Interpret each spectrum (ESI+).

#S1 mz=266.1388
add_peak(266.1385, 100) "C14H20NO4+ precursor"; add_peak(115.0757, 98) "C6H11O2+ loss of C8H9NO2"; add_peak(193.1224, 98) "C12H17O2+ loss of C2H3NO2"; add_peak(133.1013, 74) "C10H13+ loss of C4H7NO4"; add_peak(120.0812, 32) "C8H10N+ loss of C6H10O4"; add_peak(220.1333, 30) "C13H18NO2+ loss of CH2O2"; add_peak(95.0861, 28) "C7H11+ loss of C7H9NO4"; add_peak(175.1118, 22) "C12H15O+ loss of C2H5NO3"; add_peak(231.1600, 19); add_peak(97.0652, 18) "C6H9O+ loss of C8H11NO3"; add_peak(174.1286, 14) "C12H16N+ loss of C2H4O4"; add_peak(117.0915, 14) "C6H13O2+ loss of C8H7NO2"; add_peak(147.1168, 13) "C11H15+ loss of C3H5NO4"; add_peak(105.0702, 13) "C8H9+ loss of C6H11NO4"; add_peak(202.0863, 12) "C12H12NO2+ loss of C2H8O2"; add_peak(119.0857, 10) "C9H11+ loss of C5H9NO4"; add_peak(185.0959, 10) "C13H13O+ loss of CH7NO3"; add_peak(152.0706, 9) "C8H10NO2+ loss of C6H10O2"; add_peak(75.0445, 8) "C3H7O2+ loss of C11H13NO2"; add_peak(166.0863, 8) "C9H12NO2+ loss of C5H8O2"; add_peak(93.0703, 7) "C7H9+ loss of C7H11NO4"; add_peak(248.1262, 7); add_peak(191.1073, 7) "C12H15O2+ loss of C2H5NO2"; add_peak(220.0976, 6) "C12H14NO3+ loss of C2H6O"; add_peak(157.1011, 5) "C12H13+ loss of C2H7NO4"; add_peak(203.1064, 5) "C13H15O2+ loss of CH5NO2"; add_peak(131.0860, 5) "C10H11+ loss of C4H9NO4"; add_peak(101.0237, 5) "C4H5O3+ loss of C10H15NO"; add_peak(145.1014, 5) "C11H13+ loss of C3H7NO4"; add_peak(173.1181, 4) "C9H17O3+ loss of C5H3NO"; add_peak(202.1228, 4) "C13H16NO+ loss of CH2O2 + H2O"; add_peak(121.1017, 4) "C9H13+ loss of C5H7NO4"; add_peak(248.0900, 3); add_peak(249.1696, 3); add_peak(80.0497, 3); add_peak(257.8927, 3)
Ion formula C14H20NO4+; adduct and structure open. RT = 269 s

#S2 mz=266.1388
add_peak(266.1385, 100) "C14H20NO4+ precursor"; add_peak(193.1224, 76) "C12H17O2+ loss of C2H3NO2"; add_peak(133.1013, 65) "C10H13+ loss of C4H7NO4"; add_peak(220.1332, 29) "C13H18NO2+ loss of CH2O2"; add_peak(95.0861, 26) "C7H11+ loss of C7H9NO4"; add_peak(175.1119, 20) "C12H15O+ loss of C2H5NO3"; add_peak(147.1169, 13) "C11H15+ loss of C3H5NO4"; add_peak(213.1121, 12) "C11H17O4+ loss of C3H3N"; add_peak(231.1223, 11); add_peak(119.0858, 11) "C9H11+ loss of C5H9NO4"; add_peak(152.0708, 9) "C8H10NO2+ loss of C6H10O2"; add_peak(174.1278, 8) "C12H16N+ loss of C2H4O4"; add_peak(175.0966, 7) "C8H15O4+ loss of C6H5N"; add_peak(157.1013, 7) "C12H13+ loss of C2H7NO4"; add_peak(105.0704, 7) "C8H9+ loss of C6H11NO4"; add_peak(93.0704, 5) "C7H9+ loss of C7H11NO4"; add_peak(185.0968, 4) "C13H13O+ loss of CH7NO3"; add_peak(191.1067, 4) "C12H15O2+ loss of C2H5NO2"; add_peak(203.1070, 4) "C13H15O2+ loss of CH5NO2"; add_peak(202.1228, 4) "C13H16NO+ loss of CH2O2 + H2O"; add_peak(145.1014, 3) "C11H13+ loss of C3H7NO4"; add_peak(131.0858, 3) "C10H11+ loss of C4H9NO4"; add_peak(111.0808, 3) "C7H11O+ loss of C7H9NO3"; add_peak(121.1016, 3) "C9H13+ loss of C5H7NO4"; add_peak(249.1125, 3) "C14H17O4+ loss of NH3"; add_peak(91.0545, 3); add_peak(83.0861, 3); add_peak(143.0854, 2)
Ion formula C14H20NO4+; adduct and structure open. RT = 253 s

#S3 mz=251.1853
add_peak(117.0914, 100) "C6H13O2+ loss of C6H14O3"; add_peak(251.1852, 20) "C12H27O5+ precursor"; add_peak(175.1331, 13) "C9H19O3+ loss of C3H8O2"; add_peak(193.0836, 6); add_peak(99.0809, 5) "C6H11O+ loss of C6H16O4"; add_peak(135.1017, 5) "C6H15O3+ loss of C6H12O2"
Likely formula C12H26O5 ([M+H]+, ion C12H27O5+). Likely class: Organooxygen compounds. RT = 274 s.
Possible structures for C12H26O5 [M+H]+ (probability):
- CC(O)COCC(C)OC(C)COCC(C)O (0.29)
- Tetrapropylene glycol, CC(O)COC(C)COC(C)COC(C)CO (0.18)
- CC(O)COC(C)COCC(C)OCC(C)O (0.17)
- 1-[2-[2-(2-hydroxypropoxy)propoxy]propoxy]propan-2-ol, CC(O)COCC(C)OCC(C)OCC(C)O (0.09)
- 3-[3-[3-(3-hydroxypropoxy)propoxy]propoxy]propan-1-ol, OCCCOCCCOCCCOCCCO (0.09)
- not listed (0.18)

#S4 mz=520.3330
add_peak(89.0603, 100) "C4H9O2+ from *CCOCCO"; add_peak(133.0860, 73) "C6H13O3+ from *CCOCCOCCO"; add_peak(177.1122, 21) "C8H17O4+ from *CCOCCOCCOCCO"; add_peak(503.3056, 15); add_peak(87.0446, 11) "C4H7O2+"; add_peak(131.0701, 5) "C6H11O3+"; add_peak(221.1385, 4) "C10H21O5+ from *CCOCCOCCOCCOCCO"; add_peak(103.0394, 4)
Neutral formula C22H46O12 ([M+NH4]+); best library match undecaethylene glycol, SMILES OCCOCCOCCOCCOCCOCCOCCOCCOCCOCCOCCO. (Organooxygen compounds). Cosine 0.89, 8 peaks. RT = 260 s

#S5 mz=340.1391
add_peak(248.1281, 100) "C14H18NO3+ loss of C2H4O4"; add_peak(231.1015, 73) "C14H15O3+ loss of C2H7NO4"; add_peak(95.0860, 56) "C7H11+"; add_peak(294.1335, 54) "C15H20NO5+ loss of CH2O2"; add_peak(185.0961, 53) "C13H13O+ loss of C3H9NO6"; add_peak(157.1012, 36) "C12H13+ loss of C4H9NO7"; add_peak(202.1227, 33) "C13H16NO+ loss of C3H6O6"; add_peak(203.1067, 33) "C13H15O2+ loss of C3H7NO5"; add_peak(249.1122, 30) "C14H17O4+ loss of C2H5NO3"; add_peak(230.1176, 28) "C14H16NO2+ loss of C2H6O5"; add_peak(266.1387, 24) "C14H20NO4+ loss of C2H2O3"; add_peak(108.0448, 21) "C6H6NO+"; add_peak(154.0499, 20) "C7H8NO3+ loss of C9H14O4"; add_peak(276.1229, 20) "C15H18NO4+ loss of CH2O2 + H2O"; add_peak(145.1012, 18) "C11H13+ loss of C5H9NO7"; add_peak(220.1331, 17) "C13H18NO2+ loss of C3H4O5"; add_peak(143.0856, 12) "C11H11+ loss of C5H11NO7"; add_peak(180.0656, 11) "C9H10NO3+ loss of C7H12O4"; add_peak(258.1125, 9) "C15H16NO3+ loss of CH6O4"; add_peak(173.0961, 8) "C12H13O+ loss of C4H9NO6"; add_peak(191.1067, 8) "C12H15O2+ loss of C4H7NO5"; add_peak(213.0909, 8) "C14H13O2+ loss of C2H9NO5"; add_peak(159.1169, 7) "C12H15+ loss of C4H7NO7"; add_peak(212.1070, 7) "C14H14NO+ loss of C2H8O6"; add_peak(193.1223, 7) "C12H17O2+ loss of C4H5NO5"; add_peak(198.0759, 7) "C9H12NO4+ loss of C7H10O3"; add_peak(174.1275, 7) "C12H16N+ loss of C4H6O7"; add_peak(175.1117, 6) "C12H15O+ loss of C4H7NO6"; add_peak(134.0601, 5) "C8H8NO+"; add_peak(141.0910, 5) "C8H13O2+ loss of C8H9NO5"; add_peak(80.0502, 5) "C5H6N+"; add_peak(152.0709, 5) "C8H10NO2+ loss of C8H12O5"; add_peak(312.1447, 5) "C15H22NO6+ loss of CO"; add_peak(187.1116, 4) "C13H15O+ loss of C3H7NO6"; add_peak(133.1014, 4); add_peak(161.0958, 4)
Ion formula C16H22NO7+; adduct and structure open. RT = 279 s

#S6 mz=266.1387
add_peak(193.1224, 100) "C12H17O2+ loss of C2H3NO2"; add_peak(133.1013, 76) "C10H13+ loss of C4H7NO4"; add_peak(266.1381, 64) "C14H20NO4+ precursor"; add_peak(175.1118, 22) "C12H15O+ loss of C2H5NO3"; add_peak(147.1169, 11) "C11H15+ loss of C3H5NO4"; add_peak(220.1334, 11) "C13H18NO2+ loss of CH2O2"; add_peak(101.0602, 8) "C5H9O2+ loss of C9H11NO2"; add_peak(95.0859, 7) "C7H11+ loss of C7H9NO4"; add_peak(119.0858, 7) "C9H11+ loss of C5H9NO4"; add_peak(185.0961, 7) "C13H13O+ loss of CH7NO3"; add_peak(105.0702, 6) "C8H9+ loss of C6H11NO4"; add_peak(131.0706, 6) "C6H11O3+ loss of C8H9NO"; add_peak(157.1013, 6) "C12H13+ loss of C2H7NO4"; add_peak(249.1115, 5); add_peak(203.1068, 4) "C13H15O2+ loss of CH5NO2"; add_peak(121.1014, 4); add_peak(123.0804, 3); add_peak(117.0911, 3); add_peak(132.0730, 3); add_peak(99.0447, 3)
Ion formula C14H20NO4+; adduct and structure open. RT = 283 s

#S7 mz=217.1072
add_peak(155.0704, 100) "C8H11O3+ loss of C2H6O2"; add_peak(173.0810, 93) "C8H13O4+ loss of C2H4O"; add_peak(217.1071, 81) "C10H17O5+ precursor"; add_peak(111.0445, 64) "C6H7O2+ loss of C4H10O3"; add_peak(129.0549, 19) "C6H9O3+ loss of C4H8O2"; add_peak(83.0498, 15) "C5H7O+ loss of C5H10O4"; add_peak(101.0602, 14) "C5H9O2+ loss of C5H8O3"; add_peak(199.0965, 12) "C10H15O4+ loss of H2O"; add_peak(89.0603, 11) "C4H9O2+ loss of C6H8O3"; add_peak(127.0755, 5) "C7H11O2+ loss of C3H6O3"; add_peak(85.0655, 3)
Ion formula C10H17O5+; adduct and structure open. RT = 275 s

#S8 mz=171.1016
add_peak(111.0808, 100) "C7H11O+ loss of C2H4O2"; add_peak(125.0963, 76) "C8H13O+ loss of CH2O2"; add_peak(107.0860, 31) "C8H11+ loss of CH2O2 + H2O"; add_peak(93.0704, 30) "C7H9+ loss of C2H6O3"; add_peak(83.0862, 26) "C6H11+ loss of C3H4O3"; add_peak(153.0910, 26) "C9H13O2+ loss of H2O"; add_peak(88.9532, 18); add_peak(148.0185, 8); add_peak(130.0081, 4); add_peak(97.0081, 4); add_peak(89.0715, 4); add_peak(106.9636, 4); add_peak(171.1019, 4) "C9H15O3+ precursor"; add_peak(79.0549, 3) "C6H7+ loss of C3H8O3"
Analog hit: 3-phenyllactic acid | O=C(O)C(O)Cc1ccccc1 | [M+H]+ | delta +4.0313 | +H4. 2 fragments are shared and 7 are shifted. So [M+H]+ of C9H14O3. Likely change: four more hydrogens. The formula is firmer than the structure. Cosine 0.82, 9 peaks. RT = 251 s

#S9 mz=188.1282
add_peak(111.0808, 100) "C7H11O+ loss of C2H7NO2"; add_peak(125.0963, 80) "C8H13O+ loss of CH5NO2"; add_peak(153.0910, 55) "C9H13O2+ loss of H2O + NH3"; add_peak(83.0862, 19) "C6H11+ loss of C3H7NO3"; add_peak(171.1016, 19) "C9H15O3+ loss of NH3"; add_peak(93.0704, 15) "C7H9+ loss of C2H9NO3"; add_peak(107.0859, 9) "C8H11+ loss of CH7NO3"
Ion formula C9H18NO3+; adduct and structure open. RT = 253 s

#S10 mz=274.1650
add_peak(239.1278, 100) "C13H19O4+ loss of H2O + NH3"; add_peak(113.0601, 90) "C6H9O2+ loss of C7H15NO3"; add_peak(193.1224, 87) "C12H17O2+ loss of CH7NO3"; add_peak(257.1384, 71) "C13H21O5+ loss of NH3"; add_peak(211.1329, 62) "C12H19O3+ loss of CH5NO2"; add_peak(221.1175, 58) "C13H17O3+ loss of 2 H2O + NH3"; add_peak(111.0808, 45) "C7H11O+ loss of C6H13NO4"; add_peak(101.0602, 36) "C5H9O2+ loss of C8H15NO3"; add_peak(169.1226, 36) "C10H17O2+ loss of C3H7NO3"; add_peak(232.9283, 31); add_peak(111.0444, 26) "C6H7O2+ loss of C7H17NO3"; add_peak(151.1117, 23) "C10H15O+ loss of C3H9NO4"; add_peak(175.1119, 21) "C12H15O+ loss of CH9NO4"; add_peak(250.9396, 14); add_peak(109.0652, 13) "C7H9O+ loss of C6H15NO4"; add_peak(203.1063, 13) "C13H15O2+ loss of H9NO3"; add_peak(274.1635, 12) "C13H24NO5+ precursor"; add_peak(147.1174, 12) "C11H15+ loss of C2H9NO5"; add_peak(183.1382, 11) "C11H19O2+ loss of C2H5NO3"; add_peak(165.1283, 8) "C11H17O+ loss of C2H7NO4"; add_peak(84.9607, 7); add_peak(204.9342, 7); add_peak(123.1175, 7) "C9H15+ loss of C4H9NO5"; add_peak(183.1023, 6) "C10H15O3+ loss of C3H9NO2"; add_peak(158.9283, 5); add_peak(179.1073, 5) "C11H15O2+ loss of C2H9NO3"; add_peak(214.9178, 4); add_peak(186.9236, 4); add_peak(95.0862, 4) "C7H11+ loss of C6H13NO5"; add_peak(121.1014, 4); add_peak(133.1019, 4); add_peak(165.0917, 4); add_peak(176.9396, 4); add_peak(123.0806, 3); add_peak(229.1432, 3)
Ion formula C13H24NO5+; adduct and structure open. RT = 309 s

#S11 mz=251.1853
add_peak(117.0913, 100) "C6H13O2+ loss of C6H14O3"; add_peak(251.1854, 20) "C12H27O5+ precursor"; add_peak(175.1329, 14) "C9H19O3+ loss of C3H8O2"; add_peak(191.1044, 10); add_peak(99.0808, 5) "C6H11O+ loss of C6H16O4"; add_peak(135.1016, 5) "C6H15O3+ loss of C6H12O2"
Likely formula C12H26O5 ([M+H]+, ion C12H27O5+). Likely class: Organooxygen compounds. RT = 268 s.
Possible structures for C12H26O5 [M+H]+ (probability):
- CC(O)COCC(C)OC(C)COCC(C)O (0.29)
- Tetrapropylene glycol, CC(O)COC(C)COC(C)COC(C)CO (0.18)
- CC(O)COC(C)COCC(C)OCC(C)O (0.17)
- 1-[2-[2-(2-hydroxypropoxy)propoxy]propoxy]propan-2-ol, CC(O)COCC(C)OCC(C)OCC(C)O (0.09)
- 3-[3-[3-(3-hydroxypropoxy)propoxy]propoxy]propan-1-ol, OCCCOCCCOCCCOCCCO (0.09)
- not listed (0.18)

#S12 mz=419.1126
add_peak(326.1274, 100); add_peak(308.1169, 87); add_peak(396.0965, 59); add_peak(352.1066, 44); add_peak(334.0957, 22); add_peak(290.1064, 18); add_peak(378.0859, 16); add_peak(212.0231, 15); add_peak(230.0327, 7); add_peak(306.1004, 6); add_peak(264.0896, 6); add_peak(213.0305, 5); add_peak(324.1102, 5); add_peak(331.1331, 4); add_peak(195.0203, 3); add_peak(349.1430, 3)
Unknown. RT = 283 s

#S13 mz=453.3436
add_peak(453.3436, 100) "C24H45N4O4+ precursor"; add_peak(435.3331, 66) "C24H43N4O3+ loss of H2O"; add_peak(322.2489, 33) "C18H32N3O2+ loss of C6H13NO2"; add_peak(209.1649, 31) "C12H21N2O+"; add_peak(114.0917, 24) "C6H12NO+"; add_peak(96.0813, 9) "C6H10N+"; add_peak(226.1914, 9) "C12H24N3O+"; add_peak(228.1595, 7) "C12H22NO3+"; add_peak(113.1077, 5) "C6H13N2+"; add_peak(340.2594, 4); add_peak(227.1755, 4) "C12H23N2O2+"; add_peak(339.2757, 3) "C18H35N4O2+ loss of C6H10O2"
Ion formula C24H45N4O4+; adduct and structure open. RT = 267 s

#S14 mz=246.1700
add_peak(211.1329, 100) "C12H19O3+ loss of H2O + NH3"; add_peak(147.1169, 77) "C11H15+ loss of CH9NO4"; add_peak(101.0602, 53) "C5H9O2+ loss of C7H15NO2"; add_peak(151.1118, 51) "C10H15O+ loss of C2H9NO3"; add_peak(193.1224, 39) "C12H17O2+ loss of 2 H2O + NH3"; add_peak(109.1015, 34) "C8H13+ loss of C4H11NO4"; add_peak(173.1174, 32) "C9H17O3+ loss of C3H7NO"; add_peak(229.1435, 27) "C12H21O4+ loss of NH3"; add_peak(172.1331, 24) "C9H18NO2+ loss of C3H6O2"; add_peak(119.0858, 19) "C9H11+ loss of C3H13NO4"; add_peak(113.0600, 15) "C6H9O2+ loss of C6H15NO2"; add_peak(175.1117, 15) "C12H15O+ loss of H9NO3"; add_peak(155.1068, 13) "C9H15O2+ loss of C3H9NO2"; add_peak(246.1683, 8) "C12H24NO4+ precursor"; add_peak(169.1226, 8) "C10H17O2+ loss of C2H7NO2"; add_peak(139.1120, 8) "C9H15O+ loss of C3H9NO3"; add_peak(174.1493, 7) "C9H20NO2+ loss of C3H4O2"; add_peak(156.1387, 7) "C9H18NO+ loss of C3H6O3"; add_peak(169.0864, 6) "C9H13O3+ loss of C3H11NO"; add_peak(154.1226, 6) "C9H16NO+ loss of C3H8O3"; add_peak(123.0810, 6) "C8H11O+ loss of C4H13NO3"; add_peak(165.1275, 6) "C11H17O+ loss of CH7NO3"; add_peak(95.0860, 6) "C7H11+ loss of C5H13NO4"; add_peak(111.0806, 5) "C7H11O+ loss of C5H13NO3"; add_peak(123.1171, 5) "C9H15+ loss of C3H9NO4"; add_peak(107.0861, 5) "C8H11+ loss of C4H13NO4"; add_peak(137.0962, 4) "C9H13O+ loss of C3H11NO3"; add_peak(81.0705, 4); add_peak(121.1014, 4); add_peak(93.0704, 3); add_peak(183.1016, 3); add_peak(133.1014, 3)
Ion formula C12H24NO4+; adduct and structure open. RT = 279 s

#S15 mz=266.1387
add_peak(193.1225, 100) "C12H17O2+ loss of C2H3NO2"; add_peak(133.1013, 68) "C10H13+ loss of C4H7NO4"; add_peak(175.1118, 23) "C12H15O+ loss of C2H5NO3"; add_peak(266.1389, 16) "C14H20NO4+ precursor"; add_peak(147.1169, 11) "C11H15+ loss of C3H5NO4"; add_peak(119.0859, 7) "C9H11+ loss of C5H9NO4"; add_peak(157.1013, 6) "C12H13+ loss of C2H7NO4"; add_peak(105.0703, 6) "C8H9+ loss of C6H11NO4"; add_peak(191.1067, 6) "C12H15O2+ loss of C2H5NO2"; add_peak(249.1122, 4) "C14H17O4+ loss of NH3"; add_peak(121.1013, 3); add_peak(203.1070, 3)
Ion formula C14H20NO4+; adduct and structure open. RT = 292 s

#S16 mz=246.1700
add_peak(173.1172, 100) "C9H17O3+ loss of C3H7NO"; add_peak(109.1015, 94) "C8H13+ loss of C4H11NO4"; add_peak(172.1332, 72) "C9H18NO2+ loss of C3H6O2"; add_peak(229.1434, 48) "C12H21O4+ loss of NH3"; add_peak(155.1066, 45) "C9H15O2+ loss of C3H9NO2"; add_peak(139.1118, 26) "C9H15O+ loss of C3H9NO3"; add_peak(156.1384, 22) "C9H18NO+ loss of C3H6O3"; add_peak(154.1226, 20) "C9H16NO+ loss of C3H8O3"; add_peak(246.1696, 18) "C12H24NO4+ precursor"; add_peak(174.1489, 15) "C9H20NO2+ loss of C3H4O2"; add_peak(137.0961, 11) "C9H13O+ loss of C3H11NO3"; add_peak(119.0858, 9) "C9H11+ loss of C3H13NO4"; add_peak(121.1015, 7) "C9H13+ loss of C3H11NO4"; add_peak(81.0705, 7) "C6H9+ loss of C6H15NO4"; add_peak(95.0860, 7) "C7H11+ loss of C5H13NO4"; add_peak(93.0704, 5) "C7H9+ loss of C5H15NO4"; add_peak(111.0808, 4); add_peak(103.0393, 4); add_peak(157.1220, 4); add_peak(91.0547, 4); add_peak(83.0860, 3); add_peak(75.0447, 3)
Ion formula C12H24NO4+; adduct and structure open. RT = 260 s

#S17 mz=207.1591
add_peak(131.1069, 100) "C7H15O2+ loss of C3H8O2"; add_peak(155.9773, 21); add_peak(147.0805, 17); add_peak(161.0962, 13); add_peak(149.0237, 9); add_peak(183.9724, 9); add_peak(166.0862, 8); add_peak(117.0914, 7) "C6H13O2+ loss of C4H10O2"; add_peak(107.0493, 7); add_peak(149.0959, 6); add_peak(139.9821, 6); add_peak(119.0858, 6) "C9H11+ loss of CH12O4"; add_peak(189.0910, 6); add_peak(105.0704, 5) "C8H9+ loss of C2H14O4"; add_peak(165.0908, 5); add_peak(142.9786, 5); add_peak(121.0649, 5); add_peak(129.0703, 4); add_peak(91.0546, 4) "C7H7+ loss of C3H16O4"; add_peak(132.9610, 4); add_peak(167.9774, 4); add_peak(133.1015, 4); add_peak(89.0602, 4); add_peak(115.9649, 3); add_peak(145.0321, 3); add_peak(93.0704, 3)
Likely formula C10H22O4 ([M+H]+, ion C10H23O4+). Likely class: Organooxygen compounds. RT = 277 s

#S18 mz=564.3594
add_peak(89.0603, 100) "C4H9O2+"; add_peak(133.0861, 74) "C6H13O3+"; add_peak(177.1121, 21) "C8H17O4+"; add_peak(87.0445, 18) "C4H7O2+"; add_peak(547.3334, 14) "C24H51O13+ loss of NH3"; add_peak(131.0703, 9) "C6H11O3+"; add_peak(324.1443, 8); add_peak(103.0394, 8); add_peak(175.0973, 5) "C8H15O4+"; add_peak(221.1400, 4)
Level 3: C24H50O13 | [M+NH4]+ | dodecaethylene glycol or isomer | C(O)COCCOCCOCCOCCOCCOCCOCCOCCOCCOCCOCCO. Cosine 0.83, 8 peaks. RT = 271 s

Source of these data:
Organism: Pseudo-nitzschia multiseries
Instrument: Q Exactive
Study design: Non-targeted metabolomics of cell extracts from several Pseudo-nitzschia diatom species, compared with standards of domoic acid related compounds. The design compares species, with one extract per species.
Method: Q Exactive, positive mode, top5 DDA
Material: cell extract
Extract: 20% methanol
Study: Pseudonitzschia Cell Extracts 191228
Tags: Pseudo-Nitzschia, Metabolomics, GNPS
